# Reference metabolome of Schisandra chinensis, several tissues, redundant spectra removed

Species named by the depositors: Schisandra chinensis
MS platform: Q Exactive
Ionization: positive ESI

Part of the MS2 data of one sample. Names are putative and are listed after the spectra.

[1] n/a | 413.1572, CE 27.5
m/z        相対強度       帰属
62.0160    0.5
67.0551    0.6
81.0707    0.7        C6H9+
91.0548    1.0        C7H7+
92.9931    0.5
93.0552    0.5
93.0703    1.0        C7H9+
105.0703   1.1        C8H9+
109.1012   0.8        C8H13+
119.0861   0.8        C9H11+
131.0861   0.6
137.0599   0.9        C8H9O2+
143.0862   0.6
151.0756   0.9        C9H11O2+
151.0951   0.5
159.1170   1.1        C12H15+
161.1325   1.3        C12H17+
173.0958   0.7        C12H13O+
175.1135   0.5
186.7774   0.6
187.0371   1.6        C9H8NaO3+
202.0601   15.8       C10H11NaO3+•
203.0659   1.6
233.0790   0.7        C11H14NaO4+
233.1534   1.2        C15H21O2+
247.1320   0.6
251.1255   8.7        C12H20NaO4+
251.1645   1.1        C15H23O3+
279.0667   0.6
312.1417   0.5
413.1567   100.0      C21H26NaO7+ precursor
[2] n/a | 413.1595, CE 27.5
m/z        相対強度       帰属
235.0748   8.8        C16H11O2+
248.0829   11.0       C17H12O2+•
249.0908   18.2       C17H13O2+
263.0708   10.7       C17H11O3+
264.0779   17.8       C17H12O3+•
265.0858   11.8       C17H13O3+
277.0855   14.8       C18H13O3+
278.0930   12.6
279.1016   29.7       C18H15O3+
291.1012   9.9        C19H15O3+
293.0804   10.2       C18H13O4+
293.1167   11.8
294.0881   8.2
294.1244   12.4
295.0964   15.2       C18H15O4+
306.0891   8.8
307.0961   37.5       C19H15O4+
308.1025   8.6
309.1121   16.9       C19H17O4+
310.0832   17.3       C18H14O5+•
321.1119   12.2       C20H17O4+
322.1196   12.9       C20H18O4+•
323.0909   8.5
323.1274   16.3       C20H19O4+
325.1068   19.2       C19H17O5+
337.1068   41.8       C20H17O5+
351.1238   12.1       C21H19O5+
352.1304   100.0      C21H20O5+•
353.1005   12.0
353.1374   32.3
367.1176   9.5        C21H19O6+
368.1252   43.2       C21H20O6+•
382.1408   34.5       C22H22O6+•
383.1488   89.9       C22H23O6+
395.1487   8.7        C23H23O6+
413.1603   17.9       C23H25O7+ precursor
[3] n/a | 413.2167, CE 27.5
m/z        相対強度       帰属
59.0500    7.4        C3H7O+
69.0343    4.5        C4H5O+
81.0705    3.2
85.0291    12.4       C4H5O2+
95.0863    3.2
105.0705   5.8        C8H9+
107.0861   3.5
111.0810   3.2
119.0858   6.0        C9H11+
131.0864   3.5
145.1011   11.7       C11H13+
159.1171   8.1        C12H15+
173.0961   6.3        C12H13O+
173.1326   7.4        C13H17+
175.1120   18.9       C12H15O+
187.1118   5.8        C13H15O+
187.1482   5.1        C14H19+
189.1274   3.4
190.1351   4.0
191.1430   13.4       C13H19O+
203.0532   3.1
215.1430   11.3       C15H19O+
233.1536   24.7       C15H21O2+
251.1642   100.0      C15H23O3+
252.1675   4.9
413.2151   32.0       C21H33O8+ precursor
[4] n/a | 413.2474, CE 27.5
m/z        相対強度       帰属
91.0548    3.2
93.0704    3.0
105.0703   4.3
107.0860   3.0
119.0859   3.1        C9H11+
129.0701   3.0        C10H9+
131.0856   3.7        C10H11+
141.0698   3.4        C11H9+
143.0856   5.7        C11H11+
145.1013   4.1        C11H13+
154.0776   3.6        C12H10+•
155.0855   3.8        C12H11+
156.0935   5.6        C12H12+•
157.1012   5.1        C12H13+
167.0855   4.4        C13H11+
169.1012   31.3       C13H13+
171.1169   11.0       C13H15+
173.0961   3.1        C12H13O+
179.0853   3.6        C14H11+
183.1168   3.0        C14H15+
193.1015   3.5        C15H13+
194.1088   3.0
195.1168   5.3        C15H15+
206.1091   8.3        C16H14+•
207.1167   5.2        C16H15+
209.1324   6.8        C16H17+
219.1164   3.6        C17H15+
221.1325   25.6       C17H17+
233.1321   4.3        C18H17+
243.1167   3.0
245.1324   2.9
247.1483   3.8        C19H19+
259.1477   4.2
273.1636   3.7
299.1787   3.8
413.2473   100.0      C26H34FO3+ precursor
[5] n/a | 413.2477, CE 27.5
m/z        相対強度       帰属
83.0498    8.2        C5H7O+
91.0547    4.7        C7H7+
93.0704    6.6        C7H9+
95.0861    6.9        C7H11+
105.0703   4.2        C8H9+
131.0858   4.4        C10H11+
169.1013   21.4       C13H13+
194.1094   4.0        C15H14+•
206.1095   5.5        C16H14+•
207.1168   10.5       C16H15+
209.1325   5.1        C16H17+
219.1169   4.1        C17H15+
221.1326   16.2       C17H17+
229.1013   4.6        C18H13+
233.1324   5.1        C18H17+
243.1166   8.2        C19H15+
244.1244   6.5        C19H16+•
245.1324   8.6        C19H17+
257.1324   9.9        C20H17+
258.1401   9.0        C20H18+•
259.1481   10.7       C20H19+
269.1324   4.5        C21H17+
270.1400   5.3        C21H18+•
271.1479   7.6        C21H19+
272.1552   7.6
273.1635   15.1       C21H21+
274.1702   5.0
275.1788   4.2
284.1556   6.4        C22H20+•
285.1632   6.8
287.1783   4.4
299.1792   16.4       C23H23+
301.1943   4.6
313.1945   4.5
314.2025   11.6       C24H26+•
413.2477   100.0      C29H33O2+ precursor
[6] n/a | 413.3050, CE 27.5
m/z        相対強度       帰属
55.0551    12.6       C4H7+
67.0551    30.0       C5H7+
69.0707    14.7       C5H9+
79.0549    26.7       C6H7+
81.0706    51.8       C6H9+
91.0548    32.2       C7H7+
93.0704    60.8       C7H9+
95.0861    54.9       C7H11+
105.0703   45.5       C8H9+
107.0860   63.2       C8H11+
109.1016   37.4       C8H13+
119.0858   55.4       C9H11+
121.0652   14.0       C8H9O+
121.1014   53.2       C9H13+
123.0806   12.5       C8H11O+
125.0963   13.4       C8H13O+
131.0857   22.6       C10H11+
133.1013   53.7       C10H13+
135.0807   14.9       C9H11O+
135.1169   28.8       C10H15+
143.0855   13.3       C11H11+
145.1011   28.4       C11H13+
147.1168   35.2       C11H15+
149.1326   14.1       C11H17+
151.1115   12.0       C10H15O+
157.1014   18.6       C12H13+
159.1170   23.6       C12H15+
161.1325   19.1       C12H17+
163.1117   12.6       C11H15O+
171.1170   13.7       C13H15+
173.1326   15.3       C13H17+
175.1483   12.7       C13H19+
289.2165   16.3       C19H29O2+
377.2847   13.8       C27H37O+
395.2940   68.5       C27H39O2+
413.3044   100.0      C27H41O3+ precursor
[7] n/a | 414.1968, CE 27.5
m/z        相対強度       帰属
55.0187    13.0       C3H3O+
57.0344    33.1       C3H5O+
59.0499    3.4
61.0293    15.6       C2H5O2+
69.0343    35.4       C4H5O+
71.0134    6.1        C3H3O2+
71.0500    4.9        C4H7O+
73.0292    48.4       C3H5O2+
81.0340    5.5        C5H5O+
85.0290    100.0      C4H5O2+
87.0447    4.7        C4H7O2+
91.0394    5.1        C3H7O3+
97.0289    54.5       C5H5O2+
99.0449    3.4
109.0288   7.2        C6H5O2+
115.0393   26.0       C5H7O3+
127.0391   28.0       C6H7O3+
132.0652   4.5
133.0497   43.2       C5H9O4+
144.0658   3.2
145.0496   47.9       C6H9O4+
163.0603   19.8       C6H11O5+
180.0865   5.9        C6H14NO5+
223.0600   5.2        C11H11O5+
247.1183   4.1        C11H19O6+
259.0825   6.1
[8] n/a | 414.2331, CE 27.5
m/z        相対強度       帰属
57.0344    11.5       C3H5O+
71.0499    63.1       C4H7O+
75.0448    5.7        C3H7O2+
83.0499    8.9        C5H7O+
85.0291    100.0      C4H5O2+
97.0288    5.4        C5H5O2+
111.0446   5.7        C6H7O2+
127.0392   5.9        C6H7O3+
129.0547   40.0       C6H9O3+
145.0499   8.2        C6H9O4+
147.0653   20.7       C6H11O4+
163.0606   5.5        C6H11O5+
164.0912   3.9
175.0367   9.5
220.0711   6.2
385.1245   4.3
[9] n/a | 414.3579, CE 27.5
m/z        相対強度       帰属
55.0551    19.6       C4H7+
57.0708    13.0       C4H9+
67.0551    3.9
69.0707    32.2       C5H9+
71.0863    10.3       C5H11+
81.0705    6.0        C6H9+
83.0862    25.3       C6H11+
85.1021    3.3
93.0705    4.7        C7H9+
95.0861    8.4        C7H11+
97.1017    20.5       C7H13+
102.0554   12.7       C4H8NO2+
104.0711   100.0      C4H10NO2+
111.1172   8.4        C8H15+
121.1018   3.3
125.1326   3.4
155.0856   4.3        C12H11+
293.2837   9.5        C20H37O+
396.3469   11.8       C24H46NO3+
[10] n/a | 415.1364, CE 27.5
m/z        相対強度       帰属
69.0710    0.5
79.0550    0.5        C6H7+
85.0292    0.7        C4H5O2+
91.0549    0.9        C7H7+
93.0702    0.8        C7H9+
105.0703   0.9        C8H9+
107.0493   0.6        C7H7O+
107.0860   0.6        C8H11+
119.0859   0.8        C9H11+
129.0699   0.8        C10H9+
131.0857   1.0        C10H11+
133.1017   0.9        C10H13+
137.0597   2.3        C8H9O2+
143.0846   0.5
147.1162   0.5        C11H15+
151.0751   0.5        C9H11O2+
161.0597   0.6        C10H9O2+
167.0709   0.5        C9H11O3+
174.0679   1.6        C11H10O2+•
175.0756   0.5        C11H11O2+
189.0913   1.3        C12H13O2+
201.0911   0.9        C13H13O2+
217.1594   0.6        C15H21O+
218.0552   2.2        C10H11NaO4+•
219.1021   1.8        C13H15O3+
235.1688   1.2
243.1012   0.7        C15H15O3+
253.1792   0.5
273.1116   1.0
367.1139   0.9
397.1654   1.0
415.1361   100.0      C20H24NaO8+ precursor
[11] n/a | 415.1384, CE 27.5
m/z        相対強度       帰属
99.0445    28.3       C5H7O2+
105.0339   14.5       C7H5O+
127.0392   15.5       C6H7O3+
179.0706   6.5        C10H11O3+
195.0646   3.9
201.0547   6.8        C12H9O3+
212.0466   5.0
213.0544   9.8        C13H9O3+
214.0623   6.0
215.0707   4.3        C13H11O3+
227.0698   5.5        C14H11O3+
229.0501   6.5        C13H9O4+
229.0860   6.2        C14H13O3+
240.0416   9.3
241.0494   21.8       C14H9O4+
242.0566   6.9
251.0339   6.6
255.0653   16.4       C15H11O4+
256.0729   29.3       C15H12O4+•
257.0446   6.8        C14H9O5+
257.0802   11.0
266.0572   3.9
268.0363   4.3
272.0681   10.0       C15H12O5+•
283.0602   8.9        C16H11O5+
287.0913   100.0      C16H15O5+
288.0947   7.1
295.0962   3.9
297.0759   14.7       C17H13O5+
308.0684   4.2
315.0862   18.9       C17H15O6+
323.0913   7.6        C19H15O5+
343.0814   6.9        C18H15O7+
355.1174   19.7       C20H19O6+
356.1238   3.9
415.1348   4.8        C22H23O8+ precursor
[12] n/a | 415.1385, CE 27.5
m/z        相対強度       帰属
179.0703   7.2        C10H11O3+
195.0649   3.8
199.0754   4.0        C13H11O2+
200.0836   4.0
201.0545   8.1        C12H9O3+
212.0468   4.9
213.0546   10.5       C13H9O3+
214.0624   7.1
215.0702   5.0        C13H11O3+
225.0546   3.3
227.0697   4.6        C14H11O3+
229.0500   7.3        C13H9O4+
229.0854   5.0        C14H13O3+
231.1007   3.1
240.0417   9.8
241.0494   19.2       C14H9O4+
242.0569   7.4
244.0734   3.1
251.0338   5.0
255.0653   16.1       C15H11O4+
256.0729   30.4       C15H12O4+•
257.0445   7.3        C14H9O5+
257.0802   10.1
268.0359   5.0
272.0678   9.3
283.0601   7.1        C16H11O5+
287.0912   100.0      C16H15O5+
288.0947   6.9
297.0756   12.7       C17H13O5+
315.0862   20.6       C17H15O6+
343.0810   6.7        C18H15O7+
[13] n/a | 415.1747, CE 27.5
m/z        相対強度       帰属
267.1015   17.6       C17H15O3+
269.0807   15.3       C16H13O4+
283.0962   16.3       C17H15O4+
284.0678   17.9       C16H12O5+•
285.0752   13.2
295.0960   30.8       C18H15O4+
297.0754   15.9       C17H13O5+
297.1120   11.5       C18H17O4+
298.0831   10.8       C17H14O5+•
299.0909   29.2
309.1121   13.1       C19H17O4+
310.0835   10.8       C18H14O5+•
310.1201   28.2       C19H18O4+•
311.0912   17.7       C18H15O5+
312.0990   18.8       C18H16O5+•
313.1066   18.5       C18H17O5+
315.0862   12.9       C17H15O6+
325.1067   44.8       C19H17O5+
326.1138   25.9
327.0860   25.9       C18H15O6+
329.1014   13.2
340.1305   75.9       C20H20O5+•
341.1013   35.0
341.1382   55.0       C20H21O5+
342.1091   48.9
343.1175   18.3       C19H19O6+
351.1225   15.5       C21H19O5+
356.1251   55.0       C20H20O6+•
358.1040   12.5
366.1460   22.0       C22H22O5+•
371.1489   100.0      C21H23O6+
373.1280   53.9       C20H21O7+
383.1488   25.9       C22H23O6+
384.1561   16.5
397.1647   10.9       C23H25O6+
415.1750   80.2       C23H27O7+ precursor
[14] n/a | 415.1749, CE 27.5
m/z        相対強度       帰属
155.0856   48.4       C12H11+
211.1481   22.1       C16H19+
223.1476   14.8       C17H19+
245.1328   15.3       C19H17+
255.0650   17.8       C15H11O4+
256.0730   23.7       C15H12O4+•
267.1015   15.3       C17H15O3+
269.0811   21.0       C16H13O4+
284.0679   19.2       C16H12O5+•
287.0915   57.1       C16H15O5+
293.1172   14.2       C19H17O3+
295.0958   22.6
297.0757   32.4       C17H13O5+
297.1119   17.3       C18H17O4+
299.0917   31.7       C17H15O5+
301.1948   17.3
311.1278   14.6       C19H19O4+
312.0994   37.4       C18H16O5+•
313.1066   20.6       C18H17O5+
315.0862   15.5       C17H15O6+
321.1112   16.9
325.1069   35.8       C19H17O5+
327.0860   21.9       C18H15O6+
340.1305   82.7       C20H20O5+•
341.1376   25.1
342.1098   38.8       C19H18O6+•
343.1176   49.1       C19H19O6+
351.1226   24.2       C21H19O5+
356.1244   15.7
366.1461   60.5       C22H22O5+•
367.1543   23.3       C22H23O5+
371.1489   100.0      C21H23O6+
373.1284   23.5       C20H21O7+
385.1642   68.3       C22H25O6+
397.1653   22.1       C23H25O6+
415.1809   28.1
[15] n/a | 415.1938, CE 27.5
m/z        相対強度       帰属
253.1412   9.7        C12H22NaO4+
254.1439   0.5
371.2038   0.5        C17H32NaO7+
415.1935   100.0      C18H32NaO9+ precursor
[16] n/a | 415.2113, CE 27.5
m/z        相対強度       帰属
119.0860   5.9        C9H11+
257.0806   8.7        C15H13O4+
273.0765   6.1        C15H13O5+
284.1046   6.1
285.0767   8.7        C16H13O5+
295.1339   6.7        C19H19O3+
300.0990   8.7
307.1338   14.7
313.1071   8.9        C18H17O5+
315.1208   13.6
322.1570   15.5       C21H22O3+•
323.1268   17.2
327.1219   12.4
328.1300   17.3
331.1175   16.0       C18H19O6+
332.1255   9.4
337.1447   6.4
338.1508   28.5       C21H22O4+•
339.1238   6.3
340.1312   5.9
341.1377   6.3
342.1465   20.7       C20H22O5+•
344.1259   6.0
345.1315   6.3
346.1407   27.2       C19H22O6+•
347.1477   7.4
353.1759   16.9       C22H25O4+
354.1462   7.6
359.1487   16.7       C20H23O6+
369.1694   33.0       C22H25O5+
371.1483   7.0
373.1651   17.6       C21H25O6+
384.1930   100.0      C23H28O5+•
385.2062   9.1
400.1876   24.5       C23H28O6+•
415.2126   83.8       C24H31O6+ precursor
[17] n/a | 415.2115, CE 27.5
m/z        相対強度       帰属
257.0804   8.8        C15H13O4+
270.0891   6.9
284.1052   7.3
285.0769   11.8       C16H13O5+
295.1335   5.9        C19H19O3+
297.0774   7.7
299.0932   6.1
300.0976   9.2
307.1336   11.1
312.1001   13.1       C18H16O5+•
313.1076   16.4       C18H17O5+
315.1234   15.0       C18H19O5+
322.1577   16.4       C21H22O3+•
323.1275   13.4
327.1219   11.8
328.1312   17.2       C19H20O5+•
331.1176   17.6       C18H19O6+
332.1258   9.2
338.1508   29.4       C21H22O4+•
339.1226   6.0
340.1293   6.9
342.1461   17.2       C20H22O5+•
343.1162   16.8
345.1324   7.2
346.1411   29.9       C19H22O6+•
353.1762   19.1       C22H25O4+
354.1464   9.9
359.1478   16.0
369.1695   33.6       C22H25O5+
371.1495   6.0        C21H23O6+
373.1660   9.6        C21H25O6+
384.1931   100.0      C23H28O5+•
385.1631   6.5
385.2064   7.1
400.1878   21.5       C23H28O6+•
415.2129   64.7       C24H31O6+ precursor
[18] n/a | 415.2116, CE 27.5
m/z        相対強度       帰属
79.0549    6.9        C6H7+
83.0497    6.5        C5H7O+
91.0548    10.6       C7H7+
93.0705    7.6        C7H9+
95.0863    8.3        C7H11+
125.0962   9.9        C8H13O+
136.0519   9.2
148.0524   6.7
165.0550   21.8       C9H9O3+
166.0626   43.3       C9H10O3+•
169.1013   6.3        C13H13+
173.0962   26.2       C12H13O+
180.0782   22.7       C10H12O3+•
181.0860   84.9       C10H13O3+
187.1121   8.3        C13H15O+
189.0912   7.7        C12H13O2+
195.1016   100.0      C11H15O3+
197.0962   28.8       C14H13O+
201.0910   28.2       C13H13O2+
209.1164   11.7
216.1145   82.8       C14H16O2+•
217.0859   14.2       C13H13O3+
217.1196   9.0
232.1087   22.0
241.0497   8.2        C14H9O4+
247.1328   98.6       C15H19O3+
255.0656   6.3        C15H11O4+
256.0739   11.4       C15H12O4+•
287.0912   37.4       C16H15O5+
313.1070   6.6        C18H17O5+
315.0864   15.7       C17H15O6+
353.1746   6.6        C22H25O4+
355.1178   8.2
369.1699   9.7        C22H25O5+
384.1928   28.9       C23H28O5+•
415.2152   22.6       C24H31O6+ precursor

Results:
1 (413.1572): Ion C21H26NaO7+, likely [M+Na]+ of C21H26O7; structure open.
Chance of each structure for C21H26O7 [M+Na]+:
- CC=Cc1cc(O)c(OC(C)C(O)c2cc(OC)c(O)c(OC)c2)c(OC)c1: 0.07
- COc1cc(CC(O)C(CO)Oc2ccc(C=CCO)cc2OC)ccc1O: 0.03
- something else: 0.90
2 (413.1595): The ion is C23H25O7+.
3 (413.2167): The ion is C21H33O8+. Likely class: Prenol lipids.
4 (413.2474): Formula only (level 4): ion C26H34FO3+; adduct uncertain.
5 (413.2477): Level 4: C29H33O2+.
6 (413.3050): The ion is C27H41O3+.
7 (414.1968): Ion C16H32NO11+, likely [M+NH4]+ of C16H28O11; structure open. Likely class: Fatty Acyls.
Chance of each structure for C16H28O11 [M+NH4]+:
- CC(C)CC(=O)OC1OC(COC2OCC(O)C(O)C2O)C(O)C(O)C1O (in silico): 0.13
- CCC(C)C(=O)OC1OC(COC2OCC(O)C(O)C2O)C(O)C(O)C1O: 0.06
- something else: 0.81
8 (414.2331): Ion C17H36NO10+, likely [M+NH4]+ of C17H32O10; structure open.
9 (414.3579): The ion is C24H48NO4+.
10 (415.1364): Ion C20H24NaO8+, likely [M+Na]+ of C20H24O8; structure open.
11 (415.1384): The ion is C22H23O8+.
12 (415.1385): The ion is C22H23O8+.
13 (415.1747): The ion is C23H27O7+.
14 (415.1749): The ion is C23H27O7+. Likely class: Tannins.
15 (415.1938): The ion is C18H32NaO9+.
16 (415.2113): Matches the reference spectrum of Schizandrin. Formula C24H32O7, ion [M+H-H2O]+, structure COc1cc2c(c(OC)c1OC)-c1c(cc(OC)c(OC)c1OC)CC(C)(O)C(C)C2.
17 (415.2115): The ion is C24H31O6+. Likely class: Tannins.
18 (415.2116): The ion is C24H31O6+.
